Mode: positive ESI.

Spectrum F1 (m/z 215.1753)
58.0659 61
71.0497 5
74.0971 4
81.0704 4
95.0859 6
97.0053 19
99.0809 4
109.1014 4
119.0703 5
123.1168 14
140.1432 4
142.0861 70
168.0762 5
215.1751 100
Composition C11H23N2O2+; not identified further. It comes off at 109 s.
Assigned peaks: 215.1751 = precursor; 142.0861 = C7H12NO2+ (loss of C4H11N); 140.1432 = C9H18N+ (loss of C2H5NO2); 123.1168 = C9H15+ (loss of C2H8N2O2); 109.1014 = C8H13+ (loss of C3H10N2O2); 99.0809 = C6H11O+ (loss of C5H12N2O); 95.0859 = C7H11+ (loss of C4H12N2O2); 81.0704 = C6H9+ (loss of C5H14N2O2); 74.0971 = C4H12N+ (loss of C7H11NO2); 71.0497 = C4H7O+ (loss of C7H16N2O); 58.0659 = C3H8N+ (loss of C8H15NO2)

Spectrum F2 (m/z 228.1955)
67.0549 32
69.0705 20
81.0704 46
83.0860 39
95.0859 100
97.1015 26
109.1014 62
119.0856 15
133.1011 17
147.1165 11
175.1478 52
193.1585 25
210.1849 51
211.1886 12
Composition C13H26NO2+; not identified further. Class: Fatty Acyls. It comes off at 113 s.
Assigned peaks: 210.1849 = C13H24NO+ (loss of H2O); 193.1585 = C13H21O+ (loss of H2O + NH3); 175.1478 = C13H19+ (loss of 2 H2O + NH3); 147.1165 = C11H15+ (loss of C2H11NO2); 133.1011 = C10H13+ (loss of C3H13NO2); 119.0856 = C9H11+ (loss of C4H15NO2); 109.1014 = C8H13+ (loss of C5H13NO2); 97.1015 = C7H13+ (loss of C6H13NO2); 95.0859 = C7H11+ (loss of C6H15NO2); 83.0860 = C6H11+ (loss of C7H15NO2); 81.0704 = C6H9+ (loss of C7H17NO2); 69.0705 = C5H9+ (loss of C8H17NO2); 67.0549 = C5H7+ (loss of C8H19NO2)

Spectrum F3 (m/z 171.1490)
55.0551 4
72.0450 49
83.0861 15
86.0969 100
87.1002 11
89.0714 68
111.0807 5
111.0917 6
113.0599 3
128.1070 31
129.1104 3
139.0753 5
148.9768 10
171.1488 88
Ion C9H19N2O+, likely [M+H]+ of C9H18N2O; structure open. It comes off at 119 s.
Assigned peaks: 171.1488 = precursor; 128.1070 = C7H14NO+ (loss of C2H5N); 111.0917 = C6H11N2+ (loss of C3H8O); 111.0807 = C7H11O+ (loss of C2H8N2); 89.0714 = C3H9N2O+ (loss of C6H10); 86.0969 = C5H12N+ (loss of C4H7NO); 83.0861 = C6H11+ (loss of C3H8N2O); 72.0450 = C3H6NO+ (loss of C6H13N)

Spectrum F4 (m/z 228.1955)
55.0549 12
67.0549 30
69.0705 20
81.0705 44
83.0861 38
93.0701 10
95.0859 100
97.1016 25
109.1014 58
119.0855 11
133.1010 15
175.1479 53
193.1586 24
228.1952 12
Composition C13H26NO2+; not identified further. Class: Fatty Acyls. It comes off at 122 s.
Assigned peaks: 228.1952 = precursor; 193.1586 = C13H21O+ (loss of H2O + NH3); 175.1479 = C13H19+ (loss of 2 H2O + NH3); 133.1010 = C10H13+ (loss of C3H13NO2); 119.0855 = C9H11+ (loss of C4H15NO2); 109.1014 = C8H13+ (loss of C5H13NO2); 97.1016 = C7H13+ (loss of C6H13NO2); 95.0859 = C7H11+ (loss of C6H15NO2); 93.0701 = C7H9+ (loss of C6H17NO2); 83.0861 = C6H11+ (loss of C7H15NO2); 81.0705 = C6H9+ (loss of C7H17NO2); 69.0705 = C5H9+ (loss of C8H17NO2); 67.0549 = C5H7+ (loss of C8H19NO2); 55.0549 = C4H7+ (loss of C9H19NO2)

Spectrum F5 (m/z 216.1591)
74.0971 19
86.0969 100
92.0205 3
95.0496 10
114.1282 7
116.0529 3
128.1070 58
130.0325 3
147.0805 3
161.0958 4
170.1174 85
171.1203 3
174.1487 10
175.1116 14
Best structure, with high confidence: Ethyl 3-(N-butylacetamido)propionate, CCCCN(CCC(=O)OCC)C(C)=O (C11H21NO3, [M+H]+). Class: Carboxylic acids and derivatives. It comes off at 122 s.
Structure candidates for C11H21NO3 [M+H]+, most likely first: Ethyl 3-(N-butylacetamido)propionate, CCCCN(CCC(=O)OCC)C(C)=O 0.93; other 0.07
Assigned peaks: 174.1487 = C9H20NO2+ (loss of C2H2O); 170.1174 = C9H16NO2+ (loss of C2H6O); 128.1070 = C7H14NO+ (*CN(CCCC)C(C)=O); 114.1282 = C7H16N+ (loss of C4H6O3); 95.0496 = C6H7O+ (loss of C5H15NO2); 86.0969 = C5H12N+ (loss of C6H10O3); 74.0971 = C4H12N+ (loss of C7H10O3)

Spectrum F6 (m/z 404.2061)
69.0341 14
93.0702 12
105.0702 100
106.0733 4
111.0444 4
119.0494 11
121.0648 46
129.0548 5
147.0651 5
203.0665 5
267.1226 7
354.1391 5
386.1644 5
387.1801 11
Ion C22H30NO6+, likely [M+NH4]+ of C22H26O6; structure open. It comes off at 124 s.
Structure candidates for C22H26O6 [M+NH4]+, most likely first: Cc1ccc(C2OC3COC(c4ccc(C)cc4)OC3C(C(O)CO)O2)cc1 0.47; Cc1ccc(C2OCC(C(O)C(O)C3COC(c4ccc(C)cc4)O3)O2)cc1 0.09; Cc1ccccc1C1OC2COC(c3ccccc3C)OC2C(C(O)CO)O1 0.04; Cc1ccc(C2OCC(C3OC(c4ccc(C)cc4)OC3C(O)CO)O2)cc1 0.03; other 0.37
Assigned peaks: 387.1801 = C22H27O6+ (loss of NH3); 267.1226 = C14H19O5+ (loss of C8H11NO); 147.0651 = C6H11O4+; 129.0548 = C6H9O3+; 121.0648 = C8H9O+; 119.0494 = C8H7O+; 105.0702 = C8H9+; 93.0702 = C7H9+; 69.0341 = C4H5O+

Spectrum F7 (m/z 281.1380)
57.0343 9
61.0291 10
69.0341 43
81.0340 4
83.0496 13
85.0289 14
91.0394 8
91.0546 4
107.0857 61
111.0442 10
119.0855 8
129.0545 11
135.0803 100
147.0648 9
Composition C15H21O5+; not identified further. It comes off at 125 s.
Structure candidates for C15H22O6 [M+H-H2O]+, most likely first: Cc1ccc(C2OC(CO)C(O)C(C(O)CO)O2)cc1C 0.27; Cc1ccc(C2OCC(O)C(C(O)C(O)CO)O2)cc1C 0.09; Cc1ccc(C2OCC(O)C(C(O)C(O)CO)O2)c(C)c1 0.07; other 0.57
Assigned peaks: 147.0648 = C6H11O4+ (loss of C9H10O); 135.0803 = C9H11O+ (loss of C6H10O4); 129.0545 = C6H9O3+ (loss of C9H12O2); 119.0855 = C9H11+ (loss of C6H10O5); 111.0442 = C6H7O2+ (loss of C9H14O3); 107.0857 = C8H11+ (loss of C7H10O5); 91.0394 = C3H7O3+ (loss of C12H14O2); 85.0289 = C4H5O2+ (loss of C11H16O3); 83.0496 = C5H7O+ (loss of C10H14O4); 81.0340 = C5H5O+; 69.0341 = C4H5O+; 61.0291 = C2H5O2+; 57.0343 = C3H5O+

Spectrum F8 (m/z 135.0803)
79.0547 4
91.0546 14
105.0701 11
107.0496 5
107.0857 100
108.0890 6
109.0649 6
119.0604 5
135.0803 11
Composition C9H11O+; not identified further. Class: Benzene and substituted derivatives. It comes off at 125 s.
Assigned peaks: 135.0803 = precursor; 109.0649 = C7H9O+ (loss of C2H2); 107.0857 = C8H11+ (loss of CO); 107.0496 = C7H7O+ (loss of C2H4); 105.0701 = C8H9+ (loss of CH2O); 91.0546 = C7H7+ (loss of C2H4O); 79.0547 = C6H7+ (loss of C3H4O)

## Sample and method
Source: Homo sapiens
Acquired on: Q-Exactive MS
Study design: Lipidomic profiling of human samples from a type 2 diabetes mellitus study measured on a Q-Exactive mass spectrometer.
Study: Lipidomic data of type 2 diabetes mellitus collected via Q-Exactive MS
